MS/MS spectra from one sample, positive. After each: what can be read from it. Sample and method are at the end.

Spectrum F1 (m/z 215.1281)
79.0545/125[C6H7+]  95.0856/180[C7H11+]  97.0648/999[C6H9O+]  99.0440/330[C5H7O2+]
101.0597/107[C5H9O2+]  109.1012/79[C8H13+]  115.0754/36  121.1012/45
123.0804/162  137.0961/51[C9H13O+]
Interpretation: Likely formula C11H18O4 ([M+H]+, ion C11H19O4+). Confidence 0.91. Observed at 5.9 min.

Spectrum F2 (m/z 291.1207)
145.1012/24  171.1167/24  183.1017/26  184.1051/57
231.0995/999[C12H16NaO3+]  231.1376/26  233.1156/28  245.1537/40
273.1487/48  291.1208/518[C14H20NaO5+ precursor]
Interpretation: Likely formula C14H20O5 ([M+Na]+, ion C14H20NaO5+). Confidence 0.96. Observed at 6.5 min.

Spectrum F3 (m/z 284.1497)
109.0649/197[C7H9O+]  163.0755/174[C10H11O2+]  175.1118/213[C12H15O+]  193.0860/231[C11H13O3+]
203.1067/652[C13H15O2+]  209.1173/241[C12H17O3+]  221.1175/855[C13H17O3+]  231.1018/268[C14H15O3+]
249.1124/999[C14H17O4+]  267.1229/569[C14H19O5+]
Interpretation: Likely formula C14H18O5 ([M+NH4]+, ion C14H22NO5+). Confidence 1.00. Observed at 6.5 min.

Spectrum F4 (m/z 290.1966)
95.0856/557[C7H11+]  97.0649/999[C6H9O+]  99.0441/269[C5H7O2+]  101.0598/399[C5H9O2+]
109.1013/194[C8H13+]  115.0754/89[C6H11O2+]  123.0805/458  137.0962/165[C9H13O+]
157.0860/67[C8H13O3+]  255.1593/58[C14H23O4+]
Interpretation: Composition C14H28NO5+; not identified further. Confidence 1.00. Observed at 5.7 min.

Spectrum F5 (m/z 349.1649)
157.1010/165[C12H13+]  239.1429/161[C17H19O+]  243.1379/221[C16H19O2+]  257.1536/255[C17H21O2+]
267.1378/180[C18H19O2+]  285.1485/368[C18H21O3+]  303.1591/330[C18H23O4+]  313.1432/261[C19H21O4+]
331.1541/521[C19H23O5+]  349.1638/999[C19H25O6+ precursor]
Interpretation: Composition C19H25O6+; not identified further. Confidence 1.00. Observed at 5.9 min.

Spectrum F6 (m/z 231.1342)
110.0362/201[C6H6O2+•]  111.0440/245[C6H7O2+]  121.1011/833  123.1167/225[C9H15+]
128.0467/999  149.0961/426  165.0910/133  166.0988/181
167.1066/769  214.1073/345[C10H16NO4+]
Interpretation: Likely formula C10H15NO4 ([M+NH4]+, ion C10H19N2O4+). Confidence 0.95. Observed at 6.4 min.

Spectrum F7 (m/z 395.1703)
229.1222/397[C15H17O2+]  271.1331/453[C17H19O3+]  285.1487/557[C18H21O3+]  303.1593/436[C18H23O4+]
313.1436/779[C19H21O4+]  331.1542/925[C19H23O5+]  349.1652/451[C19H25O6+]  359.1488/774[C20H23O6+]
377.1585/952[C20H25O7+]  395.1686/999[C20H27O8+ precursor]
Interpretation: Likely formula C20H26O8 ([M+H]+, ion C20H27O8+). Confidence 0.89. Observed at 5.8 min.

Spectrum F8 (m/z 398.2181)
101.0598/304[C5H9O2+]  255.1748/183[C18H23O+]  261.1124/199  271.1695/183[C18H23O2+]
299.1646/222[C19H23O3+]  317.1752/755[C19H25O4+]  345.1700/743[C20H25O5+]  363.1428/239
363.1810/999[C20H27O6+]  381.1915/318[C20H29O7+]
Interpretation: Likely formula C20H28O7 ([M+NH4]+, ion C20H32NO7+). Confidence 0.99. Observed at 6.6 min.

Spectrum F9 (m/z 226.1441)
99.0804/46[C6H11O+]  111.0440/999[C6H7O2+]  121.1011/320  139.1116/31
149.0961/189[C10H13O+]  163.1117/73[C11H15O+]  167.1067/137[C10H15O2+]  173.0960/34
191.1066/171[C12H15O2+]  209.1172/213[C12H17O3+]
Interpretation: Composition C12H20NO3+; not identified further. Confidence 1.00. Observed at 6.0 min.

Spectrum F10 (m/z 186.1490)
91.0543/283[C7H7+]  93.0699/389[C7H9+]  95.0855/853[C7H11+]  109.1012/928[C8H13+]
119.0855/555[C9H11+]  130.1590/291[C8H20N+]  134.0964/153[C9H12N+]  137.0961/999[C9H13O+]
154.1226/338[C9H16NO+]  186.1487/938[C10H20NO2+ precursor]
Interpretation: Composition C10H20NO2+; not identified further. Confidence 1.00. Observed at 5.8 min.

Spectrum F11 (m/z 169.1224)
81.0701/999[C6H9+]  83.0857/203[C6H11+]  93.0700/460[C7H9+]  107.0856/192[C8H11+]
109.0649/634[C7H9O+]  109.1012/289[C8H13+]  111.0804/160[C7H11O+]  123.0805/310
123.1168/549[C9H15+]  133.1012/247[C10H13+]
Interpretation: Composition C10H17O2+; not identified further. Confidence 1.00. Observed at 6.4 min.

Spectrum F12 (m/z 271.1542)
93.0700/401[C7H9+]  97.0648/403[C6H9O+]  107.0856/433[C8H11+]  109.1013/553[C8H13+]
123.0805/474  133.1012/422[C10H13+]  139.0754/524[C8H11O2+]  151.1118/999[C10H15O+]
175.1118/490[C12H15O+]  193.1222/527[C12H17O2+]
Interpretation: Composition C14H23O5+; not identified further. Confidence 0.97. Observed at 5.8 min.

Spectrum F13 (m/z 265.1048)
113.0597/79[C6H9O2+]  114.0630/74  163.0752/57[C10H11O2+]  165.0910/42[C10H13O2+]
177.0888/76[C9H14NaO2+]  205.0836/150[C10H14NaO3+]  205.1225/33  247.1071/32
247.1331/41  265.1048/999[C12H18NaO5+ precursor]
Interpretation: Likely formula C12H18O5 ([M+Na]+, ion C12H18NaO5+). Confidence 0.98. Observed at 6.1 min.

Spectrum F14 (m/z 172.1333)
81.0700/57[C6H9+]  83.0856/54[C6H11+]  88.0393/40  91.0542/32
95.0855/71[C7H11+]  109.1012/999[C8H13+]  111.0803/38  119.0854/82[C9H11+]
137.0960/63[C9H13O+]  155.1065/131[C9H15O2+]
Interpretation: Likely formula C9H14O2 ([M+NH4]+, ion C9H18NO2+). Confidence 0.83. Observed at 5.8 min.

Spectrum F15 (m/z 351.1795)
153.0909/132[C9H13O2+]  163.1117/109[C11H15O+]  269.1536/114[C18H21O2+]  287.1642/191[C18H23O3+]
291.1583/112[C17H23O4+]  305.1748/115[C18H25O4+]  315.1592/162[C19H23O4+]  333.1329/118
333.1698/230[C19H25O5+]  351.1783/999[C19H27O6+ precursor]
Interpretation: Likely formula C19H26O6 ([M+H]+, ion C19H27O6+). Confidence 0.91. Observed at 6.4 min.

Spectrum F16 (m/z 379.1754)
255.1379/252[C17H19O2+]  269.1535/286[C18H21O2+]  273.1485/225[C17H21O3+]  297.1485/361[C19H21O3+]
315.1593/538[C19H23O4+]  333.1700/328[C19H25O5+]  343.1541/521[C20H23O5+]  361.1264/234
361.1648/641[C20H25O6+]  379.1743/999[C20H27O7+ precursor]
Interpretation: Likely formula C20H26O7 ([M+H]+, ion C20H27O7+). Confidence 0.94. Observed at 5.9 min.

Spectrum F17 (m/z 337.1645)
231.1378/139[C15H19O2+]  245.1537/136[C16H21O2+]  255.1383/124[C17H19O2+]  273.1486/290[C17H21O3+]
277.1426/122[C16H21O4+]  291.1593/178[C17H23O4+]  301.1435/217[C18H21O4+]  305.1357/128
319.1541/332[C18H23O5+]  337.1629/999[C18H25O6+ precursor]
Interpretation: Likely formula C18H24O6 ([M+H]+, ion C18H25O6+). Confidence 0.97. Observed at 5.9 min.

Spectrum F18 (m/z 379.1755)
269.1537/301[C18H21O2+]  273.1483/214[C17H21O3+]  287.1641/292[C18H23O3+]  297.1486/350[C19H21O3+]
301.1434/195[C18H21O4+]  315.1592/515[C19H23O4+]  333.1697/365[C19H25O5+]  343.1540/459[C20H23O5+]
361.1648/651[C20H25O6+]  379.1738/999[C20H27O7+ precursor]
Interpretation: Likely formula C20H26O7 ([M+H]+, ion C20H27O7+). Confidence 0.93. Observed at 6.3 min.

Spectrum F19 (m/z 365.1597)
255.1380/233[C17H19O2+]  273.1484/258[C17H21O3+]  283.1329/232[C18H19O3+]  301.1433/437[C18H21O4+]
319.1540/370[C18H23O5+]  329.1381/311[C19H21O5+]  329.1749/252  347.1488/539[C19H23O6+]
347.1859/295  365.1575/999[C19H25O7+ precursor]
Interpretation: Likely formula C19H24O7 ([M+H]+, ion C19H25O7+). Confidence 0.88. Observed at 6.0 min.

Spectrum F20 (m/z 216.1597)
95.0856/51[C7H11+]  107.0856/69[C8H11+]  121.1012/244  123.0804/141
135.1168/193[C10H15+]  139.1117/48[C9H15O+]  153.1274/369[C10H17O+]  163.1118/330[C11H15O+]
181.1223/999[C11H17O2+]  199.1328/255[C11H19O3+]
Interpretation: Likely formula C11H18O3 ([M+NH4]+, ion C11H22NO3+). Confidence 0.96. Observed at 5.7 min.
Ranked candidates for C11H18O3 [M+NH4]+: 5-(6-oxoheptyl)oxolan-2-one, CC(=O)CCCCCC1CCC(=O)O1 30% | undecane-2,5,10-trione, CC(=O)CCCCC(=O)CCC(C)=O 12% | CC(=O)CCCCC1OC(=O)CC1C (in silico) 4% | something else 54%

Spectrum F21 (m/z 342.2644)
81.0701/110[C6H9+]  84.0809/56[C5H10N+]  123.1169/255[C9H15+]  140.1434/153[C9H18N+]
203.1272/23[C10H19O4+]  261.1489/24  279.1596/25  307.1546/51
325.1652/33  342.2650/999[C19H36NO4+ precursor]
Interpretation: Composition C19H36NO4+; not identified further. Likely class: Fatty Acyls. Confidence 1.00. Observed at 6.4 min.

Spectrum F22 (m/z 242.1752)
95.0856/289[C7H11+]  113.0597/268[C6H9O2+]  123.0804/220  161.1326/999[C12H17+]
171.1169/256[C13H15+]  179.1431/605[C12H19O+]  189.1274/427[C13H17O+]  207.1380/340[C13H19O2+]
225.1486/226[C13H21O3+]  242.1724/230[C13H24NO3+ precursor]
Interpretation: Composition C13H24NO3+; not identified further. Confidence 0.99. Observed at 6.4 min.

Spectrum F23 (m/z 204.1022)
159.0805/20  161.0837/17  162.0913/29[C10H12NO+]  172.0757/215[C11H10NO+]
173.0835/49  174.1040/45  186.0913/29[C12H12NO+]  187.0992/579[C12H13NO+•]
189.0784/457[C11H11NO2+•]  204.1019/999[C12H14NO2+ precursor]
Interpretation: Composition C12H14NO2+; not identified further. Confidence 0.99. Observed at 6.5 min.

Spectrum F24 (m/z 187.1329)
81.0700/517[C6H9+]  83.0857/257[C6H11+]  93.0699/164[C7H9+]  109.1012/135[C8H13+]
111.0804/84[C7H11O+]  123.1168/999[C9H15+]  127.1117/109[C8H15O+]  133.1011/354[C10H13+]
151.1118/85[C10H15O+]  187.1327/212[C10H19O3+ precursor]
Interpretation: Likely formula C10H18O3 ([M+H]+, ion C10H19O3+). Confidence 0.89. Observed at 6.3 min.

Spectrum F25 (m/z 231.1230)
81.0700/95[C6H9+]  83.0857/155[C6H11+]  93.0699/201[C7H9+]  95.0855/214[C7H11+]
97.0648/270[C6H9O+]  109.1012/414[C8H13+]  111.0804/384[C7H11O+]  123.1168/112[C9H15+]
137.0961/352[C9H13O+]  155.1066/999[C9H15O2+]
Interpretation: Best ion formula, uncertain: C11H19O5+. Confidence 0.56. Observed at 5.9 min.

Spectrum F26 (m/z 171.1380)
81.0701/117[C6H9+]  93.0700/250[C7H9+]  95.0856/999[C7H11+]  97.0649/125[C6H9O+]
107.0856/226[C8H11+]  109.1013/290[C8H13+]  111.0805/153[C7H11O+]  135.1169/224[C10H15+]
153.1275/268[C10H17O+]  171.1378/146[C10H19O2+ precursor]
Interpretation: Likely formula C10H18O2 ([M+H]+, ion C10H19O2+). Confidence 0.99. Observed at 6.4 min.
Ranked candidates for C10H18O2 [M+H]+: 3-propan-2-ylheptane-2,6-dione, CC(=O)CCC(C(C)=O)C(C)C 21% | delta-Decalactone, CCCCCC1CCCC(=O)O1 8% | decane-2,9-dione, CC(=O)CCCCCCC(C)=O 4% | something else 67%

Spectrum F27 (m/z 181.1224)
93.0699/150[C7H9+]  95.0491/234[C6H7O+]  95.0855/132[C7H11+]  107.0855/459[C8H11+]
121.1011/580  123.0804/999  135.1167/255[C10H15+]  139.0753/190[C8H11O2+]
163.1117/525[C11H15O+]  181.1222/603[C11H17O2+ precursor]
Interpretation: Composition C11H17O2+; not identified further. Confidence 1.00. Observed at 5.8 min.

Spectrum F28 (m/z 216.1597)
107.0855/83[C8H11+]  119.0855/91[C9H11+]  121.1012/257  123.0804/67
135.1168/139[C10H15+]  145.1012/100[C11H13+]  153.1273/62[C10H17O+]  163.1118/279[C11H15O+]
181.1223/999[C11H17O2+]  199.1327/254[C11H19O3+]
Interpretation: Likely formula C11H18O3 ([M+NH4]+, ion C11H22NO3+). Confidence 0.99. Observed at 6.1 min.
Ranked candidates for C11H18O3 [M+NH4]+: 5-(6-oxoheptyl)oxolan-2-one, CC(=O)CCCCCC1CCC(=O)O1 30% | undecane-2,5,10-trione, CC(=O)CCCCC(=O)CCC(C)=O 12% | CC(=O)CCCCC1OC(=O)CC1C (in silico) 4% | something else 54%

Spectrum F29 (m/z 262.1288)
95.0492/63[C6H7O+]  97.0648/767[C6H9O+]  115.0754/380[C6H11O2+]  125.0597/646[C7H9O2+]
143.0703/999[C7H11O3+]  181.0859/46[C10H13O3+]  185.0809/406[C9H13O4+]  203.0913/165[C9H15O5+]
221.1150/80  245.1020/410[C11H17O6+]
Interpretation: Composition C11H20NO6+; not identified further. Confidence 1.00. Observed at 5.7 min.

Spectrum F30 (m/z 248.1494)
89.0598/276[C4H9O2+]  97.0648/193[C6H9O+]  99.0441/144[C5H7O2+]  101.0597/999[C5H9O2+]
111.0805/686[C7H11O+]  113.0597/793[C6H9O2+]  114.0631/497  137.0961/142[C9H13O+]
197.1172/209  231.1227/230[C11H19O5+]
Interpretation: Likely formula C11H18O5 ([M+NH4]+, ion C11H22NO5+). Confidence 0.97. Observed at 6.1 min.

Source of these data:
Source given for the study: environmental samples
Mass spectrometer: Q Exactive
Preparation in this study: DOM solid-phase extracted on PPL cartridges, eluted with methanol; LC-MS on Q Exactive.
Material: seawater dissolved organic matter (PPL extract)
Setting: water depth 900 m
Extract: PPL solid-phase extraction, methanol
Dataset: DOM - Patagonia Fjord
Accession: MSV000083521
